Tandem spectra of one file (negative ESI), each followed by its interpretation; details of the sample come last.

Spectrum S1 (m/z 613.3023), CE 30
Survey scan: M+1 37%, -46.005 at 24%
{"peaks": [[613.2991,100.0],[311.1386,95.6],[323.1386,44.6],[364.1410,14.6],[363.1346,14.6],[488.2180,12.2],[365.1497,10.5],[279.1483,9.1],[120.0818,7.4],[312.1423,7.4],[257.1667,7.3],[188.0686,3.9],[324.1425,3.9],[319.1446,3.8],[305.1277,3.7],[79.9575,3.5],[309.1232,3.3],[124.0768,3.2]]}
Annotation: Ion formula C33H42N4NaO6-; adduct and structure open. Likely class: Tetrapyrroles and derivatives. This ion alone may not settle the call. Retention 743 s.
Assigned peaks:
120.0818 C8H10N-
188.0686 C9H11NNaO2-
257.1667 C16H21N2O-
279.1483 C16H20N2NaO-
363.1346 C21H19N2O4-
613.2991 C33H42N4NaO6- precursor

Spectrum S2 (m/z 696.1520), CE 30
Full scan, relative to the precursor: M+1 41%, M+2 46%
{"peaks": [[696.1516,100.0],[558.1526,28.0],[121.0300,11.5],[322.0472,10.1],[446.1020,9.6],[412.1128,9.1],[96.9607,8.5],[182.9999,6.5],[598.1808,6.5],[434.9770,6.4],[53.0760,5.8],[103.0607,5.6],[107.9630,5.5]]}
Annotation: Not annotated. Retention 749 s.

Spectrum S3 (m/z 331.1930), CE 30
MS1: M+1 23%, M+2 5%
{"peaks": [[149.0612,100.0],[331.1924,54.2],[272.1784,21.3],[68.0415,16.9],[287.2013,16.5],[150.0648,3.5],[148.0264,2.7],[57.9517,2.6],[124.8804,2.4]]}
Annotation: Likely formula C20H28O4 ([M-H]-, ion C20H27O4-). Retention 768 s.
Assigned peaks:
149.0612 C9H9O2- loss of C11H18O2
272.1784 C18H24O2-•
287.2013 C19H27O2- loss of CO2
331.1924 C20H27O4- precursor
Chance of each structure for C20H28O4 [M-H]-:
7'-carboxy-gamma-tocotrienol, CC(=CCCC1(C)CCc2cc(O)c(C)c(C)c2O1)CCC(=O)O: 0.39
CCOC(=O)C(C)=CCCC1(C)CCc2cc(O)c(C)c(C)c2O1: 0.20
CC(C)=CCc1c(O)c(C)c(C)c2c1CCC(C)(CCC(=O)O)O2: 0.04
something else: 0.37

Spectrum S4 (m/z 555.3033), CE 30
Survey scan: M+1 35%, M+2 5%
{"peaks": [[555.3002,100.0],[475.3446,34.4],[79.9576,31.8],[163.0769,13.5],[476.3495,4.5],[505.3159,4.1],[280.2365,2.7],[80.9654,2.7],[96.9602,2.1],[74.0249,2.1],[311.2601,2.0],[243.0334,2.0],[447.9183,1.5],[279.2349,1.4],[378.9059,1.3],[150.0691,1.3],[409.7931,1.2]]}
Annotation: Likely formula C29H48O8S ([M-H]-, ion C29H47O8S-). Retention 785 s.
Assigned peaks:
80.9654 HO3S-
96.9602 HO4S-
163.0769 C10H11O2-
243.0334 C10H11O5S-
311.2601 C19H35O3-
475.3446 C29H47O5- loss of SO3
505.3159 C29H45O7- loss of H2OS
555.3002 C29H47O8S- precursor

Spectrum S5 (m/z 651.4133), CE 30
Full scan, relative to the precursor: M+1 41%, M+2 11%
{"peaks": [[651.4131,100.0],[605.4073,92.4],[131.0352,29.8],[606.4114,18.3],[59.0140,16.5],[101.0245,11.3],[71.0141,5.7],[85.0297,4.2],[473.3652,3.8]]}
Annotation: Ion formula C36H59O10-; adduct and structure open. Likely class: Prenol lipids. Retention 726 s.
Assigned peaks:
59.0140 C2H3O2-
71.0141 C3H3O2-
85.0297 C4H5O2-
101.0245 C4H5O3-
131.0352 C5H7O4-
473.3652 C30H49O4- loss of C6H10O6
605.4073 C35H57O8- loss of CH2O2
651.4131 C36H59O10- precursor

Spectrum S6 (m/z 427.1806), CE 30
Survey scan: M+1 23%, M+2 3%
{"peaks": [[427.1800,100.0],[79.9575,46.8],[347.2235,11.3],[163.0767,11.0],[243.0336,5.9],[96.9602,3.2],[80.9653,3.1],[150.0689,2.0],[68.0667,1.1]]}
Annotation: Likely formula C21H32O7S ([M-H]-, ion C21H31O7S-). Retention 727 s.
Assigned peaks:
80.9653 HO3S-
96.9602 HO4S-
163.0767 C10H11O2-
243.0336 C10H11O5S- loss of C11H20O2
347.2235 C21H31O4- loss of SO3
427.1800 C21H31O7S- precursor
Chance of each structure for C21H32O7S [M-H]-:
Cc1c(C)c2c(c(C)c1OS(=O)(=O)O)CCC(C)(CCCC(C)CCC(=O)O)O2 (in silico): 0.19
something else: 0.81

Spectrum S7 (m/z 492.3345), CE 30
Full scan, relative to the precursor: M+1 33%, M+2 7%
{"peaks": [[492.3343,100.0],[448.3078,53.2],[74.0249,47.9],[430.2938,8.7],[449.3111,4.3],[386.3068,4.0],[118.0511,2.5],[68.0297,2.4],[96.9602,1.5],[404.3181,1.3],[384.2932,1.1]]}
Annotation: Likely formula C28H47NO6 ([M-H]-, ion C28H46NO6-). Retention 728 s.
Assigned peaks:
74.0249 C2H4NO2-
118.0511 C4H8NO3-
386.3068 C25H40NO2- loss of C3H6O4
448.3078 C26H42NO5- loss of C2H4O
492.3343 C28H46NO6- precursor
Chance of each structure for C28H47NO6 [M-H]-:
Thr-UDCA, CC(O)C(NC(=O)CCC(C)C1CCC2C3C(O)CC4CC(O)CCC4(C)C3CCC12C)C(=O)O: 0.11
Thr-HDCA, CC(O)C(NC(=O)CCC(C)C1CCC2C3CC(O)C4CC(O)CCC4(C)C3CCC12C)C(=O)O (in silico): 0.03
something else: 0.86

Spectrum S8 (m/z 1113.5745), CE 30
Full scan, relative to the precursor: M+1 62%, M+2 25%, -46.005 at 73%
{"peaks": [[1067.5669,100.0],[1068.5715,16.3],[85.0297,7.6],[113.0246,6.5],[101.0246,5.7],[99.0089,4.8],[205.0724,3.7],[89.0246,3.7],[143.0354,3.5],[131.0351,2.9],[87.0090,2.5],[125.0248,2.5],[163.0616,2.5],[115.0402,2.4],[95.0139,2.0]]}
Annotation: Best ion formula, uncertain: C52H89O25-. Retention 730 s.
Assigned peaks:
85.0297 C4H5O2-
99.0089 C4H3O3-
101.0246 C4H5O3-
113.0246 C5H5O3-
1067.5669 C51H87O23- loss of CH2O2

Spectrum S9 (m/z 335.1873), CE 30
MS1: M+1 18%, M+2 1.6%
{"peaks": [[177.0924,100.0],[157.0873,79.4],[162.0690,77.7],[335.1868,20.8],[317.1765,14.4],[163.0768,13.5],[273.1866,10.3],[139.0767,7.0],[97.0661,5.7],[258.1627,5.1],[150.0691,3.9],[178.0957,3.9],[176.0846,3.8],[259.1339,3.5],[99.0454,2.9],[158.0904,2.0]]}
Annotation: Ion formula C19H27O5-; adduct and structure open. Retention 732 s.
Assigned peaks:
97.0661 C6H9O-
139.0767 C8H11O2- loss of C11H16O3
157.0873 C8H13O3- loss of C11H14O2
162.0690 C10H10O2-•
163.0768 C10H11O2- loss of C9H16O3
177.0924 C11H13O2- loss of C8H14O3
273.1866 C18H25O2- loss of CH2O3
317.1765 C19H25O4- loss of H2O
335.1868 C19H27O5- precursor

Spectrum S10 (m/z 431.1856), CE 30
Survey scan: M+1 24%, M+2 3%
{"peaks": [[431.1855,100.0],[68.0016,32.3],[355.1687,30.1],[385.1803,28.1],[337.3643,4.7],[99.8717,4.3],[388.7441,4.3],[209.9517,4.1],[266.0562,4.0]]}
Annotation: Unassigned. Retention 759 s.

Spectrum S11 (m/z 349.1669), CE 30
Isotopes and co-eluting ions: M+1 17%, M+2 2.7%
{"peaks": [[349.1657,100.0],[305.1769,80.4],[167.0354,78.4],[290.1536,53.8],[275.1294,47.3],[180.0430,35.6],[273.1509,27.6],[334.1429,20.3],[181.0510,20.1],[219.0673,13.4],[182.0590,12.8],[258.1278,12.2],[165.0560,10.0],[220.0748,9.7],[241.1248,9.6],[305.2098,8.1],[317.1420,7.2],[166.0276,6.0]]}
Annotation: Ion formula C19H25O6-; adduct and structure open. Retention 761 s.
Assigned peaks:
165.0560 C9H9O3- loss of C10H16O3
167.0354 C8H7O4- loss of C11H18O2
180.0430 C9H8O4-•
181.0510 C9H9O4- loss of C10H16O2
182.0590 C9H10O4-•
220.0748 C12H12O4-•
275.1294 C16H19O4- loss of C3H6O2
290.1536 C17H22O4-•
305.1769 C18H25O4- loss of CO2
334.1429 C18H22O6-•
349.1657 C19H25O6- precursor

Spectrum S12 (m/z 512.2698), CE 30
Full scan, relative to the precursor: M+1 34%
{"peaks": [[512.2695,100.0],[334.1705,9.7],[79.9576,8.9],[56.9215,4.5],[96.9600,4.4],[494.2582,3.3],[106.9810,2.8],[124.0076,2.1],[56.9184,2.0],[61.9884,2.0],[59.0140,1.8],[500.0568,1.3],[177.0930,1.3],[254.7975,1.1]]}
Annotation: Ion formula C26H42NO7S-; adduct and structure open. Retention 733 s.
Assigned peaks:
59.0140 C2H3O2-
96.9600 HO4S-
106.9810 C2H3O3S-
124.0076 C2H6NO3S-
177.0930 C11H13O2-
334.1705 C15H28NO5S- loss of C11H14O2
494.2582 C26H40NO6S- loss of H2O
512.2695 C26H42NO7S- precursor

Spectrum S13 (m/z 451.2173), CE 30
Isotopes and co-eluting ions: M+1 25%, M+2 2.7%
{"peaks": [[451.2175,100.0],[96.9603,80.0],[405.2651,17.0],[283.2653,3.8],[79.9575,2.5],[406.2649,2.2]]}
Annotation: Likely formula C24H36O6S ([M-H]-, ion C24H35O6S-). Retention 728 s.
Assigned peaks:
96.9603 HO4S-
451.2175 C24H35O6S- precursor

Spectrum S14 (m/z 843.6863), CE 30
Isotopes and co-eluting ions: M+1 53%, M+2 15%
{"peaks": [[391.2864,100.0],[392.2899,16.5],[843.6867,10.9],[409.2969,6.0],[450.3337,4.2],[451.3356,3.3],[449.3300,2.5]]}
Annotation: Unassigned. Retention 740 s.

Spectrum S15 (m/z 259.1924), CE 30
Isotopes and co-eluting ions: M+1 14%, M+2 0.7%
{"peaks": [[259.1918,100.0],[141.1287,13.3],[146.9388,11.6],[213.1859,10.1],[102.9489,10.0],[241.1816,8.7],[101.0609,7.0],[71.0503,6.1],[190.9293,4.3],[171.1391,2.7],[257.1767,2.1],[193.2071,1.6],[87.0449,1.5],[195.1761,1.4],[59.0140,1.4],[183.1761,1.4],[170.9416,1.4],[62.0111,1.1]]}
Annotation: Ion formula C14H27O4-; adduct and structure open. Retention 727 s.
Assigned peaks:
59.0140 C2H3O2-
71.0503 C4H7O- loss of C10H20O3
87.0449 C4H7O2- loss of C10H20O2
101.0609 C5H9O2- loss of C9H18O2
141.1287 C9H17O- loss of C5H10O3
171.1391 C10H19O2- loss of C4H8O2
183.1761 C12H23O- loss of C2H4O3
195.1761 C13H23O- loss of CH2O2 + H2O
213.1859 C13H25O2- loss of CH2O2
241.1816 C14H25O3- loss of H2O
259.1918 C14H27O4- precursor

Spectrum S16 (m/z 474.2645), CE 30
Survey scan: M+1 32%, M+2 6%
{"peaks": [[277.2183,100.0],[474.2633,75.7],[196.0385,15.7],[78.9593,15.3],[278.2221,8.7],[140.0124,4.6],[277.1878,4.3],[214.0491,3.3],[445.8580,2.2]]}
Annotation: LPE 18:3, C23H42NO7P, [M-H]-; lysophosphatidylethanolamine by its class-specific fragments. Retention 765 s.
Assigned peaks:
78.9593 O3P-
140.0124 C2H7NO4P-
196.0385 C5H11NO5P-
277.2183 C18H29O2- loss of C5H12NO5P
474.2633 C23H41NO7P- precursor

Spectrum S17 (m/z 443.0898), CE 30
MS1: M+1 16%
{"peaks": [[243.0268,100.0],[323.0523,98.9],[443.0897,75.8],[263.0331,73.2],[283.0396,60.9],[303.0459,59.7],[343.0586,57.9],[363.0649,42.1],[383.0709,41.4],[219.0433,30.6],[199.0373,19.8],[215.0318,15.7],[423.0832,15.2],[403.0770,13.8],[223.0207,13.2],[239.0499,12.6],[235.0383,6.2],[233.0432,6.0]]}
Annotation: Unknown. Retention 746 s.

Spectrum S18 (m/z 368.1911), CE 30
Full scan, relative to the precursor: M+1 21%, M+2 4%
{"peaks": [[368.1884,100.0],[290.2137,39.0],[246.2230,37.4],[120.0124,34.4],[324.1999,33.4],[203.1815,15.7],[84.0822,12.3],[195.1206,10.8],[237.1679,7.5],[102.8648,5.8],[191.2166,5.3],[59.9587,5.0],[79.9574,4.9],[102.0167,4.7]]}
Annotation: Likely formula C19H31NO4S ([M-H]-, ion C19H30NO4S-). Retention 723 s.
Assigned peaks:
84.0822 C5H10N-
120.0124 C3H6NO2S-
195.1206 C12H19S- loss of C7H11NO4
237.1679 C15H25S- loss of C4H5NO4
246.2230 C17H28N- loss of C2H2O4S
290.2137 C18H28NO2- loss of CH2O2S
324.1999 C18H30NO2S- loss of CO2
368.1884 C19H30NO4S- precursor
Chance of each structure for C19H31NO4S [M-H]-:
CC(=CCCC(C)=CCNC(CS)C(=O)O)CCC=C(C)CC(=O)O: 0.18
something else: 0.82

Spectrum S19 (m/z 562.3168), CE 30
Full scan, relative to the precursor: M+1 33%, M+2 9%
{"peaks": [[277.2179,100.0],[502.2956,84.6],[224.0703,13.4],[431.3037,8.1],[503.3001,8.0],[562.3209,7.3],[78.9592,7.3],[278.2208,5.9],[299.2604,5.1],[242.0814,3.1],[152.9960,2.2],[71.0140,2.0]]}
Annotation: LPC 18:3, C26H48NO7P, [M+HCOO]-; lysophosphatidylcholine by its class-specific fragments. Retention 766 s.
Assigned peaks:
78.9592 O3P-
224.0703 C7H15NO5P-
277.2179 C18H29O2-
299.2604 C18H35O3-
502.2956 C25H45NO7P- loss of C2H4O2
562.3209 C27H49NO9P- precursor

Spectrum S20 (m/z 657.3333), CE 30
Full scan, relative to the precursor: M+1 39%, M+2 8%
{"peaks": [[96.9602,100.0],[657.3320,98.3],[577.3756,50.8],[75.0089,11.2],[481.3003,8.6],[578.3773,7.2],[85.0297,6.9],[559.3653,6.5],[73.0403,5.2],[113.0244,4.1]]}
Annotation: Likely formula C33H54O11S ([M-H]-, ion C33H53O11S-). Retention 731 s.
Assigned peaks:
75.0089 C2H3O3-
85.0297 C4H5O2-
96.9602 HO4S-
113.0244 C5H5O3-
559.3653 C33H51O7- loss of H2O4S
577.3756 C33H53O8- loss of SO3
657.3320 C33H53O11S- precursor
Chance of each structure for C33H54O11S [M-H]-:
CC(C)CCCC(C)C1CCC2C3CC(OS(=O)(=O)O)C4CC(OC5OC(C(=O)O)C(O)C(O)C5O)CCC4(C)C3=CCC12C (in silico): 0.13
CC(C)C(CCC(C)C1CCC2C3CC=C4CC(OS(=O)(=O)O)CCC4(C)C3CCC12C)OC1OC(C(=O)O)C(O)C(O)C1O: 0.11
something else: 0.76

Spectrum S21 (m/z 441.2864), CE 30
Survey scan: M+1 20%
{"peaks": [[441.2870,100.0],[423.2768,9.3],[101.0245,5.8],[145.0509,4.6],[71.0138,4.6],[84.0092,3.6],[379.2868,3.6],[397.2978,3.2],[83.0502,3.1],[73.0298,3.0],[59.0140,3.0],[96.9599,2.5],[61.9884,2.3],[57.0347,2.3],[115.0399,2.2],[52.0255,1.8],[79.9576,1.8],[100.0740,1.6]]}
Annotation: Ion formula C24H41O7-; adduct and structure open. Retention 720 s.
Assigned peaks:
57.0347 C3H5O-
59.0140 C2H3O2-
71.0138 C3H3O2-
73.0298 C3H5O2-
83.0502 C5H7O-
101.0245 C4H5O3-
115.0399 C5H7O3-
145.0509 C6H9O4-
379.2868 C23H39O4- loss of CH2O3
423.2768 C24H39O6- loss of H2O
441.2870 C24H41O7- precursor

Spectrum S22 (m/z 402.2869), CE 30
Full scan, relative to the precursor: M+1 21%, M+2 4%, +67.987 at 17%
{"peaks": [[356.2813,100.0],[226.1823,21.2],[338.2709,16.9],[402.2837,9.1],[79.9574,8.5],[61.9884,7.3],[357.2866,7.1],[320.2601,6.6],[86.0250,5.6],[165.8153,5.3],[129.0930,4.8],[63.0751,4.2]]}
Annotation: Ion formula C21H40NO6-; adduct and structure open. Retention 719 s.
Assigned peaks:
86.0250 C3H4NO2-
129.0930 C7H13O2-
320.2601 C20H34NO2- loss of CH6O4
338.2709 C20H36NO3- loss of CH2O2 + H2O
356.2813 C20H38NO4- loss of CH2O2
402.2837 C21H40NO6- precursor

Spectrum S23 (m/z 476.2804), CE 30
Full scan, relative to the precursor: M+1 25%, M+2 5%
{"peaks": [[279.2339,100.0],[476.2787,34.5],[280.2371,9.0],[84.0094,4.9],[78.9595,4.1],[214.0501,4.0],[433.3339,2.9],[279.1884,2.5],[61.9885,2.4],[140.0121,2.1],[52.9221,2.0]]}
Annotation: Level 3: LPE 18:2 | C23H44NO7P | [M-H]-. Retention 778 s.
Assigned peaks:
78.9595 O3P-
84.0094 C3H2NO2-
279.2339 C18H31O2- loss of C5H12NO5P
476.2787 C23H43NO7P- precursor

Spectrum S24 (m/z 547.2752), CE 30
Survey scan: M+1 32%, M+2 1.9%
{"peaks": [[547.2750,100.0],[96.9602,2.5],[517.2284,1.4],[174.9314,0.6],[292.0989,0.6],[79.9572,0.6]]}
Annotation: No annotation. Retention 748 s.

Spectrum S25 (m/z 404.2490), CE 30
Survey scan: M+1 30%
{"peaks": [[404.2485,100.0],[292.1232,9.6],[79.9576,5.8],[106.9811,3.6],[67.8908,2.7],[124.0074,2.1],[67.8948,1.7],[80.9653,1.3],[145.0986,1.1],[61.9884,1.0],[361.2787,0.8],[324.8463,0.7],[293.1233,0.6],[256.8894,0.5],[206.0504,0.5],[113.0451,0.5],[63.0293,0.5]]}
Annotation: Ion formula C20H38NO5S-; adduct and structure open. Retention 742 s.
Assigned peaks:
80.9653 HO3S-
106.9811 C2H3O3S-
124.0074 C2H6NO3S-
292.1232 C12H22NO5S- loss of C8H16
404.2485 C20H38NO5S- precursor

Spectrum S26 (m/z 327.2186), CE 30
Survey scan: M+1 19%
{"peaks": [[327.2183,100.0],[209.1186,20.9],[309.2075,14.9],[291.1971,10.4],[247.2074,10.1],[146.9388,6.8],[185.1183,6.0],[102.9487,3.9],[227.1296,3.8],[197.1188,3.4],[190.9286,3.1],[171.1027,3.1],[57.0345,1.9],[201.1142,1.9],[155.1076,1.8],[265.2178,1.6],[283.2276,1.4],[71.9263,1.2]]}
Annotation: Likely formula C18H32O5 ([M-H]-, ion C18H31O5-). Retention 712 s.
Assigned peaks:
57.0345 C3H5O-
155.1076 C9H15O2- loss of C9H16O3
171.1027 C9H15O3- loss of C9H16O2
185.1183 C10H17O3- loss of C8H14O2
197.1188 C11H17O3- loss of C7H14O2
209.1186 C12H17O3- loss of C6H14O2
227.1296 C12H19O4- loss of C6H12O
247.2074 C17H27O- loss of CH4O4
265.2178 C17H29O2- loss of CH2O3
283.2276 C17H31O3- loss of CO2
291.1971 C18H27O3- loss of 2 H2O
309.2075 C18H29O4- loss of H2O
327.2183 C18H31O5- precursor
Chance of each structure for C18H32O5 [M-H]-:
CCCCCC(O)C1C=CC(CCCCCCCC(=O)O)OO1: 0.08
something else: 0.92

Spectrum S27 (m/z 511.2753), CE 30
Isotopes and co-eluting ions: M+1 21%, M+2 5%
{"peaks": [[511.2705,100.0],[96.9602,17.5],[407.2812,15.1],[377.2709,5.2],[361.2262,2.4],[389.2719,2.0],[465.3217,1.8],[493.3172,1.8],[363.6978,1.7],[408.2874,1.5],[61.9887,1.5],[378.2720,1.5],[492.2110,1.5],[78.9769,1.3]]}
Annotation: Likely formula C27H44O7S ([M-H]-, ion C27H43O7S-). Likely class: Steroids and steroid derivatives. Retention 722 s.
Assigned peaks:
96.9602 HO4S-
377.2709 C23H37O4- loss of C4H6O3S
407.2812 C24H39O5- loss of C3H4O2S
511.2705 C27H43O7S- precursor
Chance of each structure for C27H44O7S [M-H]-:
eurysterol B sulfonic acid, CC(C)CC=CC(C)C1CCC2C1(C)CCC1C23CC(O)C2(O)CC(OS(=O)(=O)O)CCC12CO3: 0.34
CC(C)C(O)C(=O)CC(C)C1CCC2C3CC(O)C4CC(OS(=O)(=O)O)CCC4(C)C3=CCC12C: 0.11
CC(C)CC(=O)CC(C)(O)C1CCC2C3CC(O)C4CC(OS(=O)(=O)O)CCC4(C)C3=CCC21C: 0.10
CC(C)CC1OC1C(C)C1CCC2C3=CCC4C(OS(=O)(=O)O)C(O)C(O)CC4(C)C3CCC21C: 0.08
something else: 0.37

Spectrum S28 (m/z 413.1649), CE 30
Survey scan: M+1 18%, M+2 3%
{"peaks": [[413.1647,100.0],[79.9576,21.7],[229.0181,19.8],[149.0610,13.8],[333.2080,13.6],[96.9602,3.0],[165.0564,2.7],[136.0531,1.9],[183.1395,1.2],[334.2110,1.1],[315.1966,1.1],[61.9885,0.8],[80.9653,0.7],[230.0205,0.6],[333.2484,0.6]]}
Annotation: Ion formula C20H29O7S-; adduct and structure open. Retention 719 s.
Assigned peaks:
96.9602 HO4S-
149.0610 C9H9O2-
165.0564 C9H9O3-
183.1395 C11H19O2-
229.0181 C9H9O5S- loss of C11H20O2
315.1966 C20H27O3- loss of H2O4S
333.2080 C20H29O4- loss of SO3
413.1647 C20H29O7S- precursor

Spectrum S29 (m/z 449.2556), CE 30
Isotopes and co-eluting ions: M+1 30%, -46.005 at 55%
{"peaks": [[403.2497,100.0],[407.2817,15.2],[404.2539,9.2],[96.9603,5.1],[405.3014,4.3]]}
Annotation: Ion formula C25H37O7-; adduct and structure open. This ion alone may not settle the call. Retention 712 s.
Assigned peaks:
403.2497 C24H35O5- loss of CH2O2

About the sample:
Acquired on: Thermo Scientific Q Exactive Plus
MassIVE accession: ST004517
